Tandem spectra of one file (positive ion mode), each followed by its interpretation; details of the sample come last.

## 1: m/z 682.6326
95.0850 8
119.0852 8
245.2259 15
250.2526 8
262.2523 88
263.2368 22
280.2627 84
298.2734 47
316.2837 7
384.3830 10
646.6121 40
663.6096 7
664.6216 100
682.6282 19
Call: C42H84NO5+; most likely C42H83NO5 as [M+H]+. No structure assigned. Eluted at 23.6 min.
Peak formulas, by exact mass: 682.6282 C42H84NO5+ (precursor); 664.6216 C42H82NO4+; 646.6121 C42H80NO3+; 384.3830 C24H50NO2+; 316.2837 C18H38NO3+; 298.2734 C18H36NO2+; 280.2627 C18H34NO+; 263.2368 C18H31O+; 262.2523 C18H32N+; 250.2526 C17H32N+; 245.2259 C18H29+; 119.0852 C9H11+; 95.0850 C7H11+

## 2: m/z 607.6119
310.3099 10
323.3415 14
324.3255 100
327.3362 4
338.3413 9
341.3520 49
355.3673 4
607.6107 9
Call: C39H79N2O2+; most likely C39H78N2O2 as [M+H]+. No structure assigned. Eluted at 24.2 min.
Peak formulas, by exact mass: 607.6107 C39H79N2O2+ (precursor); 355.3673 C22H47N2O+; 341.3520 C21H45N2O+; 338.3413 C22H44NO+; 327.3362 C20H43N2O+; 324.3255 C21H42NO+; 323.3415 C21H43N2+; 310.3099 C20H40NO+
Chance of each structure for C39H78N2O2 [M+H]+: N-[3-(octadecanoylamino)propyl]octadecanamide, CCCCCCCCCCCCCCCCCC(=O)NCCCNC(=O)CCCCCCCCCCCCCCCCC (0.13); something else (0.87)

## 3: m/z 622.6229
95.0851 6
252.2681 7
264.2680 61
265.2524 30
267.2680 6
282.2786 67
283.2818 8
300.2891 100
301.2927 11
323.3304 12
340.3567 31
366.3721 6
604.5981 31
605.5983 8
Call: The ion is best explained as C39H80N3O2+. Eluted at 24.2 min.
Peak formulas, by exact mass: 605.5983 C39H77N2O2+; 366.3721 C24H48NO+; 340.3567 C22H46NO+; 323.3304 C22H43O+; 300.2891 C18H38NO2+; 282.2786 C18H36NO+; 267.2680 C18H35O+; 265.2524 C18H33O+; 264.2680 C18H34N+; 252.2681 C17H34N+; 95.0851 C7H11+

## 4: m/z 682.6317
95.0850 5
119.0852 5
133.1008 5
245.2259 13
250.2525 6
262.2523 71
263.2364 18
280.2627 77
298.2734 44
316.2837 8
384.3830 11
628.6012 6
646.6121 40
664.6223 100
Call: C42H84NO5+; most likely C42H83NO5 as [M+H]+. No structure assigned. Eluted at 24.3 min.
Peak formulas, by exact mass: 664.6223 C42H82NO4+; 646.6121 C42H80NO3+; 628.6012 C42H78NO2+; 384.3830 C24H50NO2+; 316.2837 C18H38NO3+; 298.2734 C18H36NO2+; 280.2627 C18H34NO+; 263.2364 C18H31O+; 262.2523 C18H32N+; 250.2525 C17H32N+; 245.2259 C18H29+; 133.1008 C10H13+; 119.0852 C9H11+; 95.0850 C7H11+

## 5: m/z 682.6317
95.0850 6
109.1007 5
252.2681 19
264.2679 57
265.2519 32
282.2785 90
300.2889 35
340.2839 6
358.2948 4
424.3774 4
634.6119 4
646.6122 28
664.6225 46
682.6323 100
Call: Composition C42H84NO5+; not identified further. Eluted at 24.0 min.
Peak formulas, by exact mass: 682.6323 C42H84NO5+ (precursor); 664.6225 C42H82NO4+; 646.6122 C42H80NO3+; 634.6119 C41H80NO3+; 424.3774 C26H50NO3+; 358.2948 C20H40NO4+; 340.2839 C20H38NO3+; 300.2889 C18H38NO2+; 282.2785 C18H36NO+; 265.2519 C18H33O+; 264.2679 C18H34N+; 252.2681 C17H34N+; 109.1007 C8H13+; 95.0850 C7H11+

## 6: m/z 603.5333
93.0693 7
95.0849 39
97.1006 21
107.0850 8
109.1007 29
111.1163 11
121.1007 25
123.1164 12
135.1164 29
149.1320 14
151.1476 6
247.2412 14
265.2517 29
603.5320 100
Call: C39H71O4+; most likely C39H72O5 as [M+H-H2O]+. No structure assigned. Eluted at 23.7 min.
Peak formulas, by exact mass: 603.5320 C39H71O4+ (precursor); 265.2517 C18H33O+; 247.2412 C18H31+; 151.1476 C11H19+; 149.1320 C11H17+; 135.1164 C10H15+; 123.1164 C9H15+; 121.1007 C9H13+; 111.1163 C8H15+; 109.1007 C8H13+; 107.0850 C8H11+; 97.1006 C7H13+; 95.0849 C7H11+; 93.0693 C7H9+

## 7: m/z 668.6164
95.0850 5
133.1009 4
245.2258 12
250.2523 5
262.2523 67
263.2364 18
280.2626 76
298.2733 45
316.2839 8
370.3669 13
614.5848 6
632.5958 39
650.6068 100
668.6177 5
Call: C41H82NO5+; most likely C41H81NO5 as [M+H]+. No structure assigned. Eluted at 23.9 min.
Peak formulas, by exact mass: 668.6177 C41H82NO5+ (precursor); 650.6068 C41H80NO4+; 632.5958 C41H78NO3+; 614.5848 C41H76NO2+; 370.3669 C23H48NO2+; 316.2839 C18H38NO3+; 298.2733 C18H36NO2+; 280.2626 C18H34NO+; 263.2364 C18H31O+; 262.2523 C18H32N+; 250.2523 C17H32N+; 245.2258 C18H29+; 133.1009 C10H13+; 95.0850 C7H11+

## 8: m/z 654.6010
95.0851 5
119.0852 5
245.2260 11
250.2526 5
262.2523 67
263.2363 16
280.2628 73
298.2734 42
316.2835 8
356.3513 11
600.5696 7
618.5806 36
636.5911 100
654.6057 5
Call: C40H80NO5+; most likely C40H79NO5 as [M+H]+. No structure assigned. Eluted at 23.6 min.
Peak formulas, by exact mass: 654.6057 C40H80NO5+ (precursor); 636.5911 C40H78NO4+; 618.5806 C40H76NO3+; 600.5696 C40H74NO2+; 356.3513 C22H46NO2+; 316.2835 C18H38NO3+; 298.2734 C18H36NO2+; 280.2628 C18H34NO+; 263.2363 C18H31O+; 262.2523 C18H32N+; 250.2526 C17H32N+; 245.2260 C18H29+; 119.0852 C9H11+; 95.0851 C7H11+

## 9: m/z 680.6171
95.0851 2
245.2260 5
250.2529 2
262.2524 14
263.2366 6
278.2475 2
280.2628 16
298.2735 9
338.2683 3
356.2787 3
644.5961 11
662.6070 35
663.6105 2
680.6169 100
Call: Composition C42H82NO5+; not identified further. Eluted at 23.6 min.
Peak formulas, by exact mass: 680.6169 C42H82NO5+ (precursor); 662.6070 C42H80NO4+; 644.5961 C42H78NO3+; 356.2787 C20H38NO4+; 338.2683 C20H36NO3+; 298.2735 C18H36NO2+; 280.2628 C18H34NO+; 278.2475 C18H32NO+; 263.2366 C18H31O+; 262.2524 C18H32N+; 250.2529 C17H32N+; 245.2260 C18H29+; 95.0851 C7H11+

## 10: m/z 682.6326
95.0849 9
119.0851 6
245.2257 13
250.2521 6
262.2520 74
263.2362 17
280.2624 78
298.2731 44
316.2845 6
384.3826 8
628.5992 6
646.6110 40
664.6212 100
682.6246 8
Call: C42H84NO5+; most likely C42H83NO5 as [M+H]+. No structure assigned. Eluted at 23.7 min.
Peak formulas, by exact mass: 682.6246 C42H84NO5+ (precursor); 664.6212 C42H82NO4+; 646.6110 C42H80NO3+; 628.5992 C42H78NO2+; 384.3826 C24H50NO2+; 316.2845 C18H38NO3+; 298.2731 C18H36NO2+; 280.2624 C18H34NO+; 263.2362 C18H31O+; 262.2520 C18H32N+; 250.2521 C17H32N+; 245.2257 C18H29+; 119.0851 C9H11+; 95.0849 C7H11+

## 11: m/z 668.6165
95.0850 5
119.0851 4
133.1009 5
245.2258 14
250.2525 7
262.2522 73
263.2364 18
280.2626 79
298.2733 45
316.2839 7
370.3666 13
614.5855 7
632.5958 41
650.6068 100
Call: C41H82NO5+; most likely C41H81NO5 as [M+H]+. No structure assigned. Eluted at 24.0 min.
Peak formulas, by exact mass: 650.6068 C41H80NO4+; 632.5958 C41H78NO3+; 614.5855 C41H76NO2+; 370.3666 C23H48NO2+; 316.2839 C18H38NO3+; 298.2733 C18H36NO2+; 280.2626 C18H34NO+; 263.2364 C18H31O+; 262.2522 C18H32N+; 250.2525 C17H32N+; 245.2258 C18H29+; 133.1009 C10H13+; 119.0851 C9H11+; 95.0850 C7H11+

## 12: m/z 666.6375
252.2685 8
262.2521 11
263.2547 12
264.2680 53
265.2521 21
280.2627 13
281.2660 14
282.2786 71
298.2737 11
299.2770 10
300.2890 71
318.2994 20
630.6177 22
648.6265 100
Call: Composition C42H84NO4+; not identified further. Eluted at 24.3 min.
Peak formulas, by exact mass: 648.6265 C42H82NO3+; 630.6177 C42H80NO2+; 318.2994 C18H40NO3+; 300.2890 C18H38NO2+; 298.2737 C18H36NO2+; 282.2786 C18H36NO+; 280.2627 C18H34NO+; 265.2521 C18H33O+; 264.2680 C18H34N+; 262.2521 C18H32N+; 252.2685 C17H34N+

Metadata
Source given for the study: soil microbial community
Acquired on: LTQ Orbitrap Velos Pro
Study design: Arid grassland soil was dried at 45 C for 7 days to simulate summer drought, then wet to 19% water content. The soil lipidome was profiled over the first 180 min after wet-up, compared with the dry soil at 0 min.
Sample metadata: time: 10 min after wet-up; method: LC-MS/MS positive mode, reversed-phase lipidomics; treatment: rewetting with water to 19% gravimetric water; material: arid grassland soil
Data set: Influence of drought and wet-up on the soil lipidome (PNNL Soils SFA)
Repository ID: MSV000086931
